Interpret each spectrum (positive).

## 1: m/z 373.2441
84.044/25
84.080/42 <C5H10N+>
86.096/37 <C5H12N+>
110.068/10
112.086/8
114.102/6 <C5H12N3+>
120.083/8
129.100/16
130.051/24 <C5H8NO3+>
130.088/9
136.077/9 <C8H10NO+>
143.118/8 <C7H15N2O+>
147.076/100 <C5H11N2O3+>
147.119/7
173.128/6 <C8H17N2O2+>
175.121/9
188.070/6
197.132/14 <C15H17+>
199.182/18 <C11H23N2O+>
203.102/7 <C8H15N2O4+>
217.117/7
227.175/13 <C12H23N2O2+>
260.158/10
269.144/7
279.138/7
316.174/13 <C13H24N4O5+•>
363.194/6
371.228/52
Likely formula C17H32N4O5 ([M+H]+, ion C17H33N4O5+). Retention 1.5 min.

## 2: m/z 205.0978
84.081/20 <C5H10N+>
86.094/7
90.972/4
91.055/7 <C7H7+>
102.049/5
107.055/5
109.065/9 <C7H9O+ (C4H4N2O lost)>
112.088/10
115.054/4
118.065/21 <C8H8N+ (C3H5NO2 lost)>
120.067/19
126.040/5
130.087/11
132.081/7 <C9H10N+ (C2H3NO2 lost)>
136.075/6 <C8H10NO+ (C3H3NO lost)>
142.065/5 <C10H8N+ (CH5NO2 lost)>
143.120/4
144.080/13 <C10H10N+ (CH3NO2 lost)>
146.060/38 <C9H8NO+ (C2H5NO lost)>
147.064/12
148.085/4
157.016/5
169.083/6
170.060/12 <C11H8NO+ (H2O + NH3 lost)>
186.106/5
187.088/5 <C11H11N2O+ (H2O lost)>
188.071/100 <C11H10NO2+ (NH3 lost)>
189.070/10
Likely formula C11H12N2O2 ([M+H]+, ion C11H13N2O2+). Retention 1.7 min.
Structure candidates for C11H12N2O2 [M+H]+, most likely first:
- Tryptophan, NC(Cc1c[nH]c2ccccc12)C(=O)O, p=0.25
- other, p=0.75

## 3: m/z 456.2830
84.043/6
84.080/4 <C5H10N+>
86.098/20
90.055/4 <C3H8NO2+>
117.073/4
127.050/5 <C5H7N2O2+>
129.098/6
130.049/5
136.068/5
141.106/4
147.077/15 <C5H11N2O3+>
151.086/5 <C8H11N2O+>
156.078/4
158.895/3
185.165/7 <C10H21N2O+>
215.139/6 <C10H19N2O3+>
227.108/8 <C15H15O2+>
228.108/5 <C8H14N5O3+>
230.115/5 <C9H16N3O4+>
234.120/4 <C7H16N5O4+>
240.138/4
244.130/100 <C10H18N3O4+>
245.127/8
341.174/7
373.178/7
421.200/4
448.119/4
454.267/11
Likely formula C21H37N5O6 ([M+H]+, ion C21H38N5O6+). Retention 1.7 min.

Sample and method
Organism: Eggerthella lenta
Instrument: maXis
Study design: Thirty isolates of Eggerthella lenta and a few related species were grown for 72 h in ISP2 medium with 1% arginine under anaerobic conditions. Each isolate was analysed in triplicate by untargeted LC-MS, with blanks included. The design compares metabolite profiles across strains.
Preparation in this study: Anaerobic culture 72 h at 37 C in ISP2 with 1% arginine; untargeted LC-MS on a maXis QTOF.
Method: maXis
Strain: AB12n2
Setting: anaerobic, 37 C
Medium: ISP2 with 1% arginine
Time: 72 h
Project: UCSF E lenta cultures of 30 isolates
